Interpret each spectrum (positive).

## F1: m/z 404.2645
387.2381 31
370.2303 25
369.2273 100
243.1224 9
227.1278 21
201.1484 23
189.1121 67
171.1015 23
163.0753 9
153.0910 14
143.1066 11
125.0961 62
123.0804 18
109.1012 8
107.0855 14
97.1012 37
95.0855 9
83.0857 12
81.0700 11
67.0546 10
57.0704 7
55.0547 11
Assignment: C20H38NO7+; most likely C20H34O7 as [M+NH4]+. No structure assigned. (p = 0.96). Retention 224 s.
Peak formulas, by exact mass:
387.2381: C20H35O7+ (NH3 lost)
369.2273: C20H33O6+ (H2O + NH3 lost)
243.1224: C12H19O5+ (C8H19NO2 lost)
227.1278: C12H19O4+ (C8H19NO3 lost)
201.1484: C11H21O3+
189.1121: C9H17O4+
171.1015: C9H15O3+
163.0753: C10H11O2+
153.0910: C9H13O2+
143.1066: C8H15O2+
125.0961: C8H13O+
109.1012: C8H13+
107.0855: C8H11+
97.1012: C7H13+
95.0855: C7H11+
83.0857: C6H11+
81.0700: C6H9+
67.0546: C5H7+
57.0704: C4H9+
55.0547: C4H7+

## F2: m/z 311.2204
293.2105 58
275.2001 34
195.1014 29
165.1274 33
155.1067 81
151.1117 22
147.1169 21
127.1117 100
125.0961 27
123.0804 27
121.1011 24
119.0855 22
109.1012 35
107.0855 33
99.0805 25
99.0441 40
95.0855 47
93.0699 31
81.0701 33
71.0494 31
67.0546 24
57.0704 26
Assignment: The ion is C18H31O4+. (p = 1.00). Retention 218 s.
Peak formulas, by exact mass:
293.2105: C18H29O3+ (H2O lost)
275.2001: C18H27O2+ (2 H2O lost)
195.1014: C11H15O3+ (C7H16O lost)
165.1274: C11H17O+ (C7H14O3 lost)
155.1067: C9H15O2+ (C9H16O2 lost)
151.1117: C10H15O+ (C8H16O3 lost)
147.1169: C11H15+ (C7H16O4 lost)
127.1117: C8H15O+ (C10H16O3 lost)
125.0961: C8H13O+ (C10H18O3 lost)
121.1011: C9H13+ (C9H18O4 lost)
119.0855: C9H11+ (C9H20O4 lost)
109.1012: C8H13+
107.0855: C8H11+
99.0805: C6H11O+
99.0441: C5H7O2+
95.0855: C7H11+
93.0699: C7H9+
81.0701: C6H9+
71.0494: C4H7O+
67.0546: C5H7+
57.0704: C4H9+

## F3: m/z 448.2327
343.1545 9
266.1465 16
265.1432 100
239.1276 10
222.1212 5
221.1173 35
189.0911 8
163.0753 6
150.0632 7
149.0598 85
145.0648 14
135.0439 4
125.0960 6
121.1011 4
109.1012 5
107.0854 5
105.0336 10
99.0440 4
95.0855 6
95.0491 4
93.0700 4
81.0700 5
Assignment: C24H34NO7+; most likely C24H30O7 as [M+NH4]+. No structure assigned. (p = 0.94). Retention 224 s.
Peak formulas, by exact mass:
343.1545: C20H23O5+ (C4H11NO2 lost)
265.1432: C15H21O4+ (C9H13NO3 lost)
239.1276: C13H19O4+
221.1173: C13H17O3+
189.0911: C12H13O2+
163.0753: C10H11O2+
149.0598: C9H9O2+
145.0648: C10H9O+
125.0960: C8H13O+
109.1012: C8H13+
107.0854: C8H11+
105.0336: C7H5O+
95.0855: C7H11+
81.0700: C6H9+

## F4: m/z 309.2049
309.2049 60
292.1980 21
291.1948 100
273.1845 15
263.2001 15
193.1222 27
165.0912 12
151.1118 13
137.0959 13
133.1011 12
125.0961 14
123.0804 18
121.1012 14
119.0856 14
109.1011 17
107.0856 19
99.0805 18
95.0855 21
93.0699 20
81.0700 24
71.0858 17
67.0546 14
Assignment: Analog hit: FA 18:2;O3 | [M+H-2H2O]+ | delta +15.9949 | +O. Ion formula C18H29O4+. The link is tentative. Retention 219 s.
Peak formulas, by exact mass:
309.2049: precursor
291.1948: C18H27O3+ (H2O lost)
273.1845: C18H25O2+ (2 H2O lost)
263.2001: C17H27O2+ (CH2O2 lost)
165.0912: C10H13O2+ (C8H16O2 lost)
151.1118: C10H15O+ (C8H14O3 lost)
137.0959: C9H13O+ (C9H16O3 lost)
133.1011: C10H13+ (C8H16O4 lost)
125.0961: C8H13O+ (C10H16O3 lost)
121.1012: C9H13+ (C9H16O4 lost)
119.0856: C9H11+ (C9H18O4 lost)
109.1011: C8H13+
107.0856: C8H11+
99.0805: C6H11O+
95.0855: C7H11+
93.0699: C7H9+
81.0700: C6H9+
67.0546: C5H7+

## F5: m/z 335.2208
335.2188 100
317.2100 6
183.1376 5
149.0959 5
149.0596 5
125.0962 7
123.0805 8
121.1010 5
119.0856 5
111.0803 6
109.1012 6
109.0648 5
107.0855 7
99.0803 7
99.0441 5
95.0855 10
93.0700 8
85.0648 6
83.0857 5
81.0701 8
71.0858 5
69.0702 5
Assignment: The ion is C18H32NaO4+. Another ion of the same compound would help confirm this. (p = 0.95). Retention 207 s.
Peak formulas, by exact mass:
335.2188: precursor
317.2100: C18H30NaO3+ (H2O lost)
183.1376: C11H19O2+ (C7H13NaO2 lost)
149.0959: C10H13O+ (C8H19NaO3 lost)
149.0596: C9H9O2+ (C9H23NaO2 lost)
125.0962: C8H13O+
121.1010: C9H13+
119.0856: C9H11+
111.0803: C7H11O+
109.1012: C8H13+
109.0648: C7H9O+
107.0855: C8H11+
99.0803: C6H11O+
99.0441: C5H7O2+
95.0855: C7H11+
93.0700: C7H9+
85.0648: C5H9O+
83.0857: C6H11+
81.0701: C6H9+
71.0858: C5H11+
69.0702: C5H9+

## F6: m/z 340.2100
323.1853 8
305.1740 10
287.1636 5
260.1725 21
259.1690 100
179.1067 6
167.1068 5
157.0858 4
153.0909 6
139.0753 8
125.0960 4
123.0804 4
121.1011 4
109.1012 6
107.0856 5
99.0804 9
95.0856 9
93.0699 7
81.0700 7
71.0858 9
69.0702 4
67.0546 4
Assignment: C18H30NO5+; most likely C18H26O5 as [M+NH4]+. No structure assigned. (p = 0.96). Retention 224 s.
Peak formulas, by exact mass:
323.1853: C18H27O5+ (NH3 lost)
305.1740: C18H25O4+ (H2O + NH3 lost)
287.1636: C18H23O3+ (2 H2O + NH3 lost)
259.1690: C17H23O2+ (CH7NO3 lost)
179.1067: C11H15O2+ (C7H15NO3 lost)
167.1068: C10H15O2+ (C8H15NO3 lost)
153.0909: C9H13O2+ (C9H17NO3 lost)
139.0753: C8H11O2+
121.1011: C9H13+
109.1012: C8H13+
107.0856: C8H11+
99.0804: C6H11O+
95.0856: C7H11+
93.0699: C7H9+
81.0700: C6H9+
71.0858: C5H11+
67.0546: C5H7+

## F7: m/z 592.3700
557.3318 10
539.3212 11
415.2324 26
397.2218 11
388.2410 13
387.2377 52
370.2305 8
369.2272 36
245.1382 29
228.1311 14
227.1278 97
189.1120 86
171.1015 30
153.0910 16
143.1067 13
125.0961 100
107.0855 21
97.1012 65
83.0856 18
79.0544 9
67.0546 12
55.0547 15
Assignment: C29H54NO11+; most likely C29H50O11 as [M+NH4]+. No structure assigned. (p = 1.00). Retention 216 s.
Peak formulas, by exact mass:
557.3318: C29H49O10+ (H2O + NH3 lost)
539.3212: C29H47O9+ (2 H2O + NH3 lost)
415.2324: C21H35O8+ (C8H19NO3 lost)
387.2377: C20H35O7+
369.2272: C20H33O6+
245.1382: C12H21O5+
227.1278: C12H19O4+
189.1120: C9H17O4+
171.1015: C9H15O3+
153.0910: C9H13O2+
143.1067: C8H15O2+
125.0961: C8H13O+
107.0855: C8H11+
97.1012: C7H13+
83.0856: C6H11+
79.0544: C6H7+
67.0546: C5H7+
55.0547: C4H7+

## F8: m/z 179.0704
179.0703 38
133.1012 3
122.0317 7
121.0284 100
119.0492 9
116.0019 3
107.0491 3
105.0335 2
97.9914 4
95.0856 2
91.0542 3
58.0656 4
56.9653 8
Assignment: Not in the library, but it fragments like 4-Hydroxycoumarin (O=c1cc(O)c2ccccc2o1) offset by +16.0313 = +CH4. Likely C10H10O3, observed as [M+H]+. Treat the relationship as a lead only. Retention 223 s.
Peak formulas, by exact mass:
179.0703: precursor
121.0284: C7H5O2+ (C3H6O lost)
119.0492: C8H7O+ (C2H4O2 lost)
107.0491: C7H7O+ (C3H4O2 lost)
95.0856: C7H11+ (C3O3 lost)
91.0542: C7H7+ (C3H4O3 lost)

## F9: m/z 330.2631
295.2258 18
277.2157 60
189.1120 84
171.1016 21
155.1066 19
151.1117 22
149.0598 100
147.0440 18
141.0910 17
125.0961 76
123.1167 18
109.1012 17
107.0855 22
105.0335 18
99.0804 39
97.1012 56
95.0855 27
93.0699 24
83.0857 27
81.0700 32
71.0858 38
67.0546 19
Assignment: C18H36NO4+; most likely C18H32O4 as [M+NH4]+. No structure assigned. (p = 0.98). Retention 213 s.
Peak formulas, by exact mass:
295.2258: C18H31O3+ (H2O + NH3 lost)
277.2157: C18H29O2+ (2 H2O + NH3 lost)
189.1120: C9H17O4+ (C9H19N lost)
171.1016: C9H15O3+ (C9H21NO lost)
155.1066: C9H15O2+ (C9H21NO2 lost)
151.1117: C10H15O+ (C8H21NO3 lost)
149.0598: C9H9O2+ (C9H27NO2 lost)
141.0910: C8H13O2+ (C10H23NO2 lost)
125.0961: C8H13O+
123.1167: C9H15+
109.1012: C8H13+
107.0855: C8H11+
105.0335: C7H5O+
99.0804: C6H11O+
97.1012: C7H13+
95.0855: C7H11+
93.0699: C7H9+
83.0857: C6H11+
81.0700: C6H9+
71.0858: C5H11+
67.0546: C5H7+

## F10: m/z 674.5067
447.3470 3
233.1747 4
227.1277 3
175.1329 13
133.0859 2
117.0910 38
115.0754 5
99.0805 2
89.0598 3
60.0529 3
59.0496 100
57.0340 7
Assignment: [M+NH4]+ of C33H68O12: PPG (11), CC(O)COC(C)COC(C)COC(C)COC(C)COC(C)COC(C)COC(C)COC(C)COC(C)COC(C)CO. Likely class: Organooxygen compounds. (p = 0.94). Retention 222 s.
Structure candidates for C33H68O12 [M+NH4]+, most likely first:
PPG (11), CC(O)COC(C)COC(C)COC(C)COC(C)COC(C)COC(C)COC(C)COC(C)COC(C)COC(C)CO 0.94
not listed 0.06
Peak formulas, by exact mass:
233.1747: C12H25O4+
175.1329: C9H19O3+
117.0910: C6H13O2+
115.0754: C6H11O2+
59.0496: C3H7O+
57.0340: C3H5O+

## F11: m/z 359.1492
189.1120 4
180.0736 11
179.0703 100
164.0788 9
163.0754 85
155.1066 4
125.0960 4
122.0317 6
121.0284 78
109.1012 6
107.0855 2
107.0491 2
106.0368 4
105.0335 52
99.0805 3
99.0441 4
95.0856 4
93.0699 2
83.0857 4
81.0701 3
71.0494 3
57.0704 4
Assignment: C20H23O6+; most likely C20H22O6 as [M+H]+. No structure assigned. Likely class: Benzene and substituted derivatives. (p = 0.99). Retention 224 s.
Peak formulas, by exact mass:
189.1120: C9H17O4+ (C11H6O2 lost)
179.0703: C10H11O3+ (C10H12O3 lost)
163.0754: C10H11O2+ (C10H12O4 lost)
155.1066: C9H15O2+
121.0284: C7H5O2+
109.1012: C8H13+
105.0335: C7H5O+
99.0441: C5H7O2+
83.0857: C6H11+
57.0704: C4H9+

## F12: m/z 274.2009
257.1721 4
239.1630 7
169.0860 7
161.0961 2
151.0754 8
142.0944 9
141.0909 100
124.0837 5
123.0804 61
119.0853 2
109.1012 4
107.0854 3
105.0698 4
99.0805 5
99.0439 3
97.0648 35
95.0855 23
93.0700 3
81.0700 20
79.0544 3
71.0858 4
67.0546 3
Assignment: C14H28NO4+; most likely C14H24O4 as [M+NH4]+. No structure assigned. (p = 0.99). Retention 216 s.
Peak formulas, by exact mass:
239.1630: C14H23O3+ (H2O + NH3 lost)
141.0909: C8H13O2+ (C6H15NO2 lost)
109.1012: C8H13+ (C6H15NO4 lost)
105.0698: C8H9+ (C6H19NO4 lost)
99.0805: C6H11O+ (C8H17NO3 lost)
97.0648: C6H9O+ (C8H19NO3 lost)
95.0855: C7H11+ (C7H17NO4 lost)
81.0700: C6H9+ (C8H19NO4 lost)
71.0858: C5H11+

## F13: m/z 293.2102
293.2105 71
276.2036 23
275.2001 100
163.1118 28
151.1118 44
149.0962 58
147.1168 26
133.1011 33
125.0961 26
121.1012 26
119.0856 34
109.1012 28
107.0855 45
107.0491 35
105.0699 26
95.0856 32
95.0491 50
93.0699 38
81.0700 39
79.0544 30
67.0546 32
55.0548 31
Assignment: The ion is C18H29O3+. (p = 1.00). Retention 209 s.
Peak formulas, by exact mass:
293.2105: precursor
275.2001: C18H27O2+ (H2O lost)
163.1118: C11H15O+ (C7H14O2 lost)
151.1118: C10H15O+ (C8H14O2 lost)
149.0962: C10H13O+ (C8H16O2 lost)
147.1168: C11H15+ (C7H14O3 lost)
133.1011: C10H13+ (C8H16O3 lost)
125.0961: C8H13O+ (C10H16O2 lost)
121.1012: C9H13+ (C9H16O3 lost)
119.0856: C9H11+ (C9H18O3 lost)
109.1012: C8H13+ (C10H16O3 lost)
107.0855: C8H11+ (C10H18O3 lost)
107.0491: C7H7O+ (C11H22O2 lost)
105.0699: C8H9+ (C10H20O3 lost)
95.0856: C7H11+ (C11H18O3 lost)
95.0491: C6H7O+ (C12H22O2 lost)
93.0699: C7H9+
81.0700: C6H9+
79.0544: C6H7+
67.0546: C5H7+
55.0548: C4H7+

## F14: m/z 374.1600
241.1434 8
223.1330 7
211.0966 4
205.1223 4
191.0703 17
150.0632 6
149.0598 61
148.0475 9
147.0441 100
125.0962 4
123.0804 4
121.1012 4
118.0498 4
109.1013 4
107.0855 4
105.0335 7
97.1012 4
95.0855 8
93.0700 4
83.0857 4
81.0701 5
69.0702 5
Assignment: C20H24NO6+; most likely C20H20O6 as [M+NH4]+. No structure assigned. (p = 0.98). Retention 217 s.
Peak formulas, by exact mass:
223.1330: C13H19O3+ (C7H5NO3 lost)
211.0966: C11H15O4+ (C9H9NO2 lost)
191.0703: C11H11O3+ (C9H13NO3 lost)
149.0598: C9H9O2+
147.0441: C9H7O2+
109.1013: C8H13+
107.0855: C8H11+
105.0335: C7H5O+
95.0855: C7H11+
81.0701: C6H9+
69.0702: C5H9+

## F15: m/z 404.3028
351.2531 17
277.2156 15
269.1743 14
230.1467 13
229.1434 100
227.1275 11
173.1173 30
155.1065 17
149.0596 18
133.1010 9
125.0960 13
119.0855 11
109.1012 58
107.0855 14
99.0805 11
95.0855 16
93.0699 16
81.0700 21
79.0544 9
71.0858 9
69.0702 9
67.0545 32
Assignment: C21H42NO6+; most likely C21H38O6 as [M+NH4]+. No structure assigned. (p = 0.98). Retention 209 s.
Peak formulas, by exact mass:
351.2531: C21H35O4+ (2 H2O + NH3 lost)
277.2156: C18H29O2+ (C3H13NO4 lost)
229.1434: C12H21O4+ (C9H21NO2 lost)
173.1173: C9H17O3+
155.1065: C9H15O2+
149.0596: C9H9O2+
133.1010: C10H13+
125.0960: C8H13O+
119.0855: C9H11+
109.1012: C8H13+
107.0855: C8H11+
99.0805: C6H11O+
95.0855: C7H11+
93.0699: C7H9+
81.0700: C6H9+
79.0544: C6H7+
71.0858: C5H11+
69.0702: C5H9+
67.0545: C5H7+

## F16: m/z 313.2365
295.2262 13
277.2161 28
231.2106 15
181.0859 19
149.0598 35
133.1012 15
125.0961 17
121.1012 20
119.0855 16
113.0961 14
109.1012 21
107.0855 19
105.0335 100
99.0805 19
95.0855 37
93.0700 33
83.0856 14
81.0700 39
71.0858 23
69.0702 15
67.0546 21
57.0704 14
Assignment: The ion is C18H33O4+. (p = 1.00). Retention 206 s.
Peak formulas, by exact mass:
295.2262: C18H31O3+ (H2O lost)
277.2161: C18H29O2+ (2 H2O lost)
231.2106: C17H27+ (CH6O4 lost)
149.0598: C9H9O2+ (C9H24O2 lost)
133.1012: C10H13+ (C8H20O4 lost)
125.0961: C8H13O+ (C10H20O3 lost)
121.1012: C9H13+ (C9H20O4 lost)
119.0855: C9H11+ (C9H22O4 lost)
113.0961: C7H13O+
109.1012: C8H13+
107.0855: C8H11+
105.0335: C7H5O+
99.0805: C6H11O+
95.0855: C7H11+
93.0700: C7H9+
83.0856: C6H11+
81.0700: C6H9+
71.0858: C5H11+
69.0702: C5H9+
67.0546: C5H7+
57.0704: C4H9+

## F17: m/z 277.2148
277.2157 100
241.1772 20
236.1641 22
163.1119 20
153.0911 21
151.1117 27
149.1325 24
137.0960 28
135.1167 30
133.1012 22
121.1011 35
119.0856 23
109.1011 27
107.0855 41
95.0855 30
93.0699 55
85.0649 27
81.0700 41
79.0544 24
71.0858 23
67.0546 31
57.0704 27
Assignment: The ion is C18H29O2+. (p = 1.00). Retention 213 s.
Peak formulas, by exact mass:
277.2157: precursor
163.1119: C11H15O+ (C7H14O lost)
153.0911: C9H13O2+ (C9H16 lost)
151.1117: C10H15O+ (C8H14O lost)
149.1325: C11H17+ (C7H12O2 lost)
137.0960: C9H13O+ (C9H16O lost)
135.1167: C10H15+ (C8H14O2 lost)
133.1012: C10H13+ (C8H16O2 lost)
121.1011: C9H13+ (C9H16O2 lost)
119.0856: C9H11+ (C9H18O2 lost)
109.1011: C8H13+ (C10H16O2 lost)
107.0855: C8H11+ (C10H18O2 lost)
95.0855: C7H11+ (C11H18O2 lost)
93.0699: C7H9+ (C11H20O2 lost)
85.0649: C5H9O+ (C13H20O lost)
81.0700: C6H9+ (C12H20O2 lost)
79.0544: C6H7+ (C12H22O2 lost)
71.0858: C5H11+
67.0546: C5H7+
57.0704: C4H9+

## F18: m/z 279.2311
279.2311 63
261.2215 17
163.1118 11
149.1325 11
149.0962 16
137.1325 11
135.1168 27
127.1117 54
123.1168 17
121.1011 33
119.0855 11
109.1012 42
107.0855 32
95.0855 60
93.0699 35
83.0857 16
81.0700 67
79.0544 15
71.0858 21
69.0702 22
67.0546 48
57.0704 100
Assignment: The ion is C18H31O2+. (p = 1.00). Retention 224 s.
Peak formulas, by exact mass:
279.2311: precursor
261.2215: C18H29O+ (H2O lost)
163.1118: C11H15O+ (C7H16O lost)
149.1325: C11H17+ (C7H14O2 lost)
149.0962: C10H13O+ (C8H18O lost)
137.1325: C10H17+ (C8H14O2 lost)
135.1168: C10H15+ (C8H16O2 lost)
127.1117: C8H15O+ (C10H16O lost)
123.1168: C9H15+ (C9H16O2 lost)
121.1011: C9H13+ (C9H18O2 lost)
119.0855: C9H11+ (C9H20O2 lost)
109.1012: C8H13+ (C10H18O2 lost)
107.0855: C8H11+ (C10H20O2 lost)
95.0855: C7H11+ (C11H20O2 lost)
93.0699: C7H9+ (C11H22O2 lost)
83.0857: C6H11+ (C12H20O2 lost)
81.0700: C6H9+ (C12H22O2 lost)
79.0544: C6H7+
71.0858: C5H11+
69.0702: C5H9+
67.0546: C5H7+
57.0704: C4H9+

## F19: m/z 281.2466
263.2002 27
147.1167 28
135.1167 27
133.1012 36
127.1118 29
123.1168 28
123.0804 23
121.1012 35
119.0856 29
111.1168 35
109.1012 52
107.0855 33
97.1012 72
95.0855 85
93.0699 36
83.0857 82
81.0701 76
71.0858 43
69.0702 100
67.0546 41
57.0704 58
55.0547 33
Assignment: The ion is C18H33O2+. Likely class: Fatty Acyls. (p = 1.00). Retention 227 s.
Peak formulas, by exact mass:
147.1167: C11H15+ (C7H18O2 lost)
135.1167: C10H15+ (C8H18O2 lost)
133.1012: C10H13+ (C8H20O2 lost)
127.1118: C8H15O+ (C10H18O lost)
123.1168: C9H15+ (C9H18O2 lost)
121.1012: C9H13+ (C9H20O2 lost)
119.0856: C9H11+ (C9H22O2 lost)
111.1168: C8H15+ (C10H18O2 lost)
109.1012: C8H13+ (C10H20O2 lost)
107.0855: C8H11+ (C10H22O2 lost)
97.1012: C7H13+ (C11H20O2 lost)
95.0855: C7H11+ (C11H22O2 lost)
93.0699: C7H9+ (C11H24O2 lost)
83.0857: C6H11+ (C12H22O2 lost)
81.0701: C6H9+
71.0858: C5H11+
69.0702: C5H9+
67.0546: C5H7+
57.0704: C4H9+
55.0547: C4H7+

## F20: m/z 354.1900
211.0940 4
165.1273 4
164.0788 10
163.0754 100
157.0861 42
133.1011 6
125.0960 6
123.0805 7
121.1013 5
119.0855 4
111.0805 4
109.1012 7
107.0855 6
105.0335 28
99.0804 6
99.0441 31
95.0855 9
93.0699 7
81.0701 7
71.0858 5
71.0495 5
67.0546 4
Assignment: C18H28NO6+; most likely C18H24O6 as [M+NH4]+. No structure assigned. Likely class: Benzene and substituted derivatives. (p = 0.96). Retention 214 s.
Peak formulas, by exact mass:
163.0754: C10H11O2+ (C8H17NO4 lost)
157.0861: C8H13O3+ (C10H15NO3 lost)
133.1011: C10H13+
125.0960: C8H13O+
121.1013: C9H13+
119.0855: C9H11+
111.0805: C7H11O+
109.1012: C8H13+
107.0855: C8H11+
105.0335: C7H5O+
99.0804: C6H11O+
99.0441: C5H7O2+
95.0855: C7H11+
93.0699: C7H9+
81.0701: C6H9+
71.0858: C5H11+
71.0495: C4H7O+
67.0546: C5H7+

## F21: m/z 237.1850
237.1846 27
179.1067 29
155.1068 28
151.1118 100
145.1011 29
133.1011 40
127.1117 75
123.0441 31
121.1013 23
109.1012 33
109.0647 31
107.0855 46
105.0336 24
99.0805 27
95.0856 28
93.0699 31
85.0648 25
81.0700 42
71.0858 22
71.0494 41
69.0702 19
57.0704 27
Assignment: The ion is C15H25O2+. (p = 1.00). Retention 214 s.
Peak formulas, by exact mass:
237.1846: precursor
179.1067: C11H15O2+ (C4H10 lost)
155.1068: C9H15O2+ (C6H10 lost)
151.1118: C10H15O+ (C5H10O lost)
133.1011: C10H13+ (C5H12O2 lost)
127.1117: C8H15O+ (C7H10O lost)
123.0441: C7H7O2+ (C8H18 lost)
121.1013: C9H13+ (C6H12O2 lost)
109.1012: C8H13+ (C7H12O2 lost)
109.0647: C7H9O+ (C8H16O lost)
107.0855: C8H11+ (C7H14O2 lost)
105.0336: C7H5O+ (C8H20O lost)
99.0805: C6H11O+ (C9H14O lost)
95.0856: C7H11+ (C8H14O2 lost)
93.0699: C7H9+ (C8H16O2 lost)
85.0648: C5H9O+ (C10H16O lost)
81.0700: C6H9+ (C9H16O2 lost)
71.0858: C5H11+ (C10H14O2 lost)
71.0494: C4H7O+ (C11H18O lost)
69.0702: C5H9+ (C10H16O2 lost)
57.0704: C4H9+ (C11H16O2 lost)

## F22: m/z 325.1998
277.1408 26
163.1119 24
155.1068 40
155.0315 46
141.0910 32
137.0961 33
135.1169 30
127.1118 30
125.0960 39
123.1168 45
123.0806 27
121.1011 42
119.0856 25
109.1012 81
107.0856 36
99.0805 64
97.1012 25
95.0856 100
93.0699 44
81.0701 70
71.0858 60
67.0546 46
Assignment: Best ion formula, uncertain: C18H29O5+. (p = 0.85). Retention 223 s.
Peak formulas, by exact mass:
163.1119: C11H15O+ (C7H14O4 lost)
155.1068: C9H15O2+ (C9H14O3 lost)
141.0910: C8H13O2+ (C10H16O3 lost)
137.0961: C9H13O+ (C9H16O4 lost)
135.1169: C10H15+ (C8H14O5 lost)
127.1118: C8H15O+ (C10H14O4 lost)
125.0960: C8H13O+
123.1168: C9H15+
121.1011: C9H13+
119.0856: C9H11+
109.1012: C8H13+
107.0856: C8H11+
99.0805: C6H11O+
97.1012: C7H13+
95.0856: C7H11+
93.0699: C7H9+
81.0701: C6H9+
71.0858: C5H11+
67.0546: C5H7+

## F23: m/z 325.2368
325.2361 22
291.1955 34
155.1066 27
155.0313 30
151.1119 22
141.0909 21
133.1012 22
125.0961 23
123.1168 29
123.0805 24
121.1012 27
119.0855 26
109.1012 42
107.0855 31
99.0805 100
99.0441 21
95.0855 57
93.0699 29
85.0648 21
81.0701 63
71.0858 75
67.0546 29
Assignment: Best ion formula, uncertain: C19H33O4+. (p = 0.81). Retention 225 s.
Peak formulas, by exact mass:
325.2361: precursor
291.1955: C18H27O3+ (CH6O lost)
155.1066: C9H15O2+ (C10H18O2 lost)
151.1119: C10H15O+ (C9H18O3 lost)
141.0909: C8H13O2+ (C11H20O2 lost)
133.1012: C10H13+ (C9H20O4 lost)
125.0961: C8H13O+
123.1168: C9H15+
121.1012: C9H13+
119.0855: C9H11+
109.1012: C8H13+
107.0855: C8H11+
99.0805: C6H11O+
99.0441: C5H7O2+
95.0855: C7H11+
93.0699: C7H9+
85.0648: C5H9O+
81.0701: C6H9+
71.0858: C5H11+
67.0546: C5H7+

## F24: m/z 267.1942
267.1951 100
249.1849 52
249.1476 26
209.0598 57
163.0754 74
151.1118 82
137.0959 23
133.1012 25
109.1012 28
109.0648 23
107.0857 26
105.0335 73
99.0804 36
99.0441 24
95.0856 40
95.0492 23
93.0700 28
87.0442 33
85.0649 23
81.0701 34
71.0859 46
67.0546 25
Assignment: Best ion formula, uncertain: C16H27O3+. (p = 0.79). Retention 214 s.
Peak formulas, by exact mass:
267.1951: precursor
249.1849: C16H25O2+ (H2O lost)
151.1118: C10H15O+ (C6H12O2 lost)
137.0959: C9H13O+ (C7H14O2 lost)
133.1012: C10H13+ (C6H14O3 lost)
109.1012: C8H13+ (C8H14O3 lost)
109.0648: C7H9O+ (C9H18O2 lost)
107.0857: C8H11+ (C8H16O3 lost)
105.0335: C7H5O+ (C9H22O2 lost)
99.0804: C6H11O+ (C10H16O2 lost)
99.0441: C5H7O2+ (C11H20O lost)
95.0856: C7H11+ (C9H16O3 lost)
95.0492: C6H7O+ (C10H20O2 lost)
93.0700: C7H9+ (C9H18O3 lost)
87.0442: C4H7O2+ (C12H20O lost)
85.0649: C5H9O+ (C11H18O2 lost)
81.0701: C6H9+ (C10H18O3 lost)
71.0859: C5H11+ (C11H16O3 lost)
67.0546: C5H7+

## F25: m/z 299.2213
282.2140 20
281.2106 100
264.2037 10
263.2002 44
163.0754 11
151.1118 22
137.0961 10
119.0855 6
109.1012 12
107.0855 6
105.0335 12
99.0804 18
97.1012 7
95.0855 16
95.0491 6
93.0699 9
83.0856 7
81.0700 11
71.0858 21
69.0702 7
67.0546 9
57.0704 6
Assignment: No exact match. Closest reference: FA 18:2;O ([M+H]+ 297.2424), shifted by +1.9793 (+O -CH2). That gives C17H30O4 ([M+H]+). Treat the relationship as a lead only. Retention 225 s.
Peak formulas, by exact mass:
281.2106: C17H29O3+ (H2O lost)
263.2002: C17H27O2+ (2 H2O lost)
151.1118: C10H15O+ (C7H16O3 lost)
137.0961: C9H13O+ (C8H18O3 lost)
119.0855: C9H11+ (C8H20O4 lost)
109.1012: C8H13+ (C9H18O4 lost)
107.0855: C8H11+ (C9H20O4 lost)
99.0804: C6H11O+
97.1012: C7H13+
95.0855: C7H11+
95.0491: C6H7O+
93.0699: C7H9+
83.0856: C6H11+
81.0700: C6H9+
71.0858: C5H11+
69.0702: C5H9+
67.0546: C5H7+
57.0704: C4H9+

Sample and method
Organism: Homo sapiens
Acquired on: Q Exactive
Method: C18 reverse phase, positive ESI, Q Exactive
Time: day 2
Material: arm skin swab
Extract: ethanol-water (9:1)
Tags: SEED, untargeted metabolomics, fecal
